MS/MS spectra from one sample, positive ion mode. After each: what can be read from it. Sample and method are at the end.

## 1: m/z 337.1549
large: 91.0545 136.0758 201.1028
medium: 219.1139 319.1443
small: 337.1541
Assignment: The ion is C20H21N2O3+. (p = 0.98). RT = 7.6 min.
Peak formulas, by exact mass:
- 337.1541 = precursor
- 319.1443 = C20H19N2O2+ loss of H2O
- 219.1139 = C12H15N2O2+
- 201.1028 = C12H13N2O+
- 136.0758 = C8H10NO+
- 91.0545 = C7H7+

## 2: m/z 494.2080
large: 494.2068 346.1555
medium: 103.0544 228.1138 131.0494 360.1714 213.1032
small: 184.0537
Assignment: Unassigned. RT = 8.5 min

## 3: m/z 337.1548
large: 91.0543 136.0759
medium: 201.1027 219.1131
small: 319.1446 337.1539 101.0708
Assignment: The ion is C20H21N2O3+. (p = 0.98). RT = 7.6 min.
Peak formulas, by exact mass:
- 337.1539 = precursor
- 319.1446 = C20H19N2O2+ loss of H2O
- 219.1131 = C12H15N2O2+
- 201.1027 = C12H13N2O+
- 136.0759 = C8H10NO+
- 91.0543 = C7H7+

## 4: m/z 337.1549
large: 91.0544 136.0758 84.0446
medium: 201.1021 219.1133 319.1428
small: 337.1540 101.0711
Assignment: The ion is C20H21N2O3+. (p = 0.98). RT = 7.6 min.
Peak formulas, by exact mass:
- 337.1540 = precursor
- 319.1428 = C20H19N2O2+ loss of H2O
- 219.1133 = C12H15N2O2+
- 201.1021 = C12H13N2O+
- 136.0758 = C8H10NO+
- 91.0544 = C7H7+
- 84.0446 = C4H6NO+

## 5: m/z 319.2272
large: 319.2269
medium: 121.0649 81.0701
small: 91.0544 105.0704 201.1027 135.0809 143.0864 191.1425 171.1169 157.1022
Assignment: The ion is C20H31O3+. (p = 1.00). RT = 8.7 min.
Structure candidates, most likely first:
- CCCCCCC=CC1=C(CC=CCCCC(=O)O)C(=O)CC1 as [M+H]+, p=0.13
- Prostaglandin A1, CCCCCC(O)C=CC1C=CC(=O)C1CCCCCCC(=O)O as [M+H-H2O]+, p=0.05
- CCCCCC=CC=C1C(=O)CCC1CC=CCCCC(=O)O as [M+H]+, p=0.04
- CCCCCC(O)C=CC1=C(CCCCCCC(=O)O)CCC1=O as [M+H-H2O]+, p=0.03
- not listed, p=0.75
Peak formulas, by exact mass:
- 319.2269 = precursor
- 191.1425 = C13H19O+
- 171.1169 = C13H15+
- 157.1022 = C12H13+
- 143.0864 = C11H11+
- 135.0809 = C9H11O+
- 121.0649 = C8H9O+
- 105.0704 = C8H9+
- 91.0544 = C7H7+
- 81.0701 = C6H9+

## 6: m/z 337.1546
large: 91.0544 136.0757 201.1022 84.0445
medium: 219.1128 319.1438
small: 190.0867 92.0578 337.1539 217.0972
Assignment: The ion is C20H21N2O3+. (p = 0.98). RT = 7.3 min.
Peak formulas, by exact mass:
- 337.1539 = precursor
- 319.1438 = C20H19N2O2+ loss of H2O
- 219.1128 = C12H15N2O2+
- 217.0972 = C12H13N2O2+
- 201.1022 = C12H13N2O+
- 190.0867 = C11H12NO2+
- 136.0757 = C8H10NO+
- 91.0544 = C7H7+
- 84.0445 = C4H6NO+

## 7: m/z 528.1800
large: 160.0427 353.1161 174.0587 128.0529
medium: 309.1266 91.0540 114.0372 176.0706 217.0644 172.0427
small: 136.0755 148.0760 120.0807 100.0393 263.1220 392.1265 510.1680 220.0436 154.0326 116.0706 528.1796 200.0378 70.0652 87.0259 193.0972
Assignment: Ion C26H30N3O7S+, likely [M+H]+ of C26H29N3O7S; structure open. Likely class: Peptidomimetics. (p = 0.93). RT = 7.5 min.
Structure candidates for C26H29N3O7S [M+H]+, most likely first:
- CC1(C)SC(C(NC(=O)Cc2ccccc2)C(=O)O)N(C(=O)CNC(=O)Cc2ccccc2)C1C(=O)O, p=0.19
- not listed, p=0.81
Peak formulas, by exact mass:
- 528.1796 = precursor
- 510.1680 = C26H28N3O6S+ loss of H2O
- 220.0436 = C11H10NO2S+
- 176.0706 = C10H10NO2+
- 174.0587 = C7H12NO2S+
- 172.0427 = C7H10NO2S+
- 160.0427 = C6H10NO2S+
- 154.0326 = C7H8NOS+
- 148.0760 = C9H10NO+
- 136.0755 = C8H10NO+
- 128.0529 = C6H10NS+
- 120.0807 = C8H10N+
- 116.0706 = C5H10NO2+
- 114.0372 = C5H8NS+
- 100.0393 = C4H6NO2+
- 91.0540 = C7H7+

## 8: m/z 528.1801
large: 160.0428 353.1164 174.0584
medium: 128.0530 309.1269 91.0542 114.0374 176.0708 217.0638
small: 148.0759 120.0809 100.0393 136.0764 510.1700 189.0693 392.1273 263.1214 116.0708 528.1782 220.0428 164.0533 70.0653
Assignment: Ion C26H30N3O7S+, likely [M+H]+ of C26H29N3O7S; structure open. Likely class: Peptidomimetics. (p = 0.94). RT = 7.5 min.
Structure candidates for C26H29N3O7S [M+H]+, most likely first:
- CC1(C)SC(C(NC(=O)Cc2ccccc2)C(=O)O)N(C(=O)CNC(=O)Cc2ccccc2)C1C(=O)O, p=0.19
- not listed, p=0.81
Peak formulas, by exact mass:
- 528.1782 = precursor
- 510.1700 = C26H28N3O6S+ loss of H2O
- 263.1214 = C14H19N2OS+
- 176.0708 = C10H10NO2+
- 174.0584 = C7H12NO2S+
- 160.0428 = C6H10NO2S+
- 148.0759 = C9H10NO+
- 136.0764 = C8H10NO+
- 128.0530 = C6H10NS+
- 120.0809 = C8H10N+
- 116.0708 = C5H10NO2+
- 114.0374 = C5H8NS+
- 100.0393 = C4H6NO2+
- 91.0542 = C7H7+

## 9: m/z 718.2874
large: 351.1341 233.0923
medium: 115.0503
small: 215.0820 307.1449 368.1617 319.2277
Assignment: Unknown. RT = 8.6 min

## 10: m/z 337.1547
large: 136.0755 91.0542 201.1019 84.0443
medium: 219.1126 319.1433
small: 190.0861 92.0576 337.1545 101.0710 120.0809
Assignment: The ion is C20H21N2O3+. (p = 0.98). RT = 7.4 min.
Peak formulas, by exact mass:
- 337.1545 = precursor
- 319.1433 = C20H19N2O2+ loss of H2O
- 219.1126 = C12H15N2O2+
- 201.1019 = C12H13N2O+
- 190.0861 = C11H12NO2+
- 136.0755 = C8H10NO+
- 91.0542 = C7H7+
- 84.0443 = C4H6NO+

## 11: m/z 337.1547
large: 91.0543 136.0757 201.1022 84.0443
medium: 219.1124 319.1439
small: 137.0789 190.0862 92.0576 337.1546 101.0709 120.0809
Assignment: The ion is C20H21N2O3+. (p = 0.98). RT = 7.3 min.
Peak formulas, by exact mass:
- 337.1546 = precursor
- 319.1439 = C20H19N2O2+ loss of H2O
- 219.1124 = C12H15N2O2+
- 201.1022 = C12H13N2O+
- 190.0862 = C11H12NO2+
- 136.0757 = C8H10NO+
- 101.0709 = C4H9N2O+
- 91.0543 = C7H7+
- 84.0443 = C4H6NO+

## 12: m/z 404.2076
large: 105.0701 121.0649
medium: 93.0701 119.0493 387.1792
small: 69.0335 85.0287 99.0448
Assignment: Ion C22H30NO6+, likely [M+NH4]+ of C22H26O6; structure open. (p = 0.95). RT = 9.0 min.
Structure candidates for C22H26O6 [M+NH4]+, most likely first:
- Cc1ccc(C2OC3COC(c4ccc(C)cc4)OC3C(C(O)CO)O2)cc1, p=0.47
- Cc1ccc(C2OCC(C(O)C(O)C3COC(c4ccc(C)cc4)O3)O2)cc1, p=0.09
- Cc1ccccc1C1OC2COC(c3ccccc3C)OC2C(C(O)CO)O1, p=0.04
- Cc1ccc(C2OCC(C3OC(c4ccc(C)cc4)OC3C(O)CO)O2)cc1, p=0.03
- not listed, p=0.37
Peak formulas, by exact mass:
- 387.1792 = C22H27O6+ loss of NH3
- 121.0649 = C8H9O+
- 119.0493 = C8H7O+
- 105.0701 = C8H9+
- 93.0701 = C7H9+
- 85.0287 = C4H5O2+
- 69.0335 = C4H5O+

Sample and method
Sample origin: Mus musculus
Mass spectrometer: impact II
Preparation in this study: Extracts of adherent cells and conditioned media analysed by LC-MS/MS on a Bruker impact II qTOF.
This injection: dose: MOI 200; time: 24 h post exposure; material: conditioned medium; treatment: exposed to B. thailandensis; strain: RAW264.7
Study: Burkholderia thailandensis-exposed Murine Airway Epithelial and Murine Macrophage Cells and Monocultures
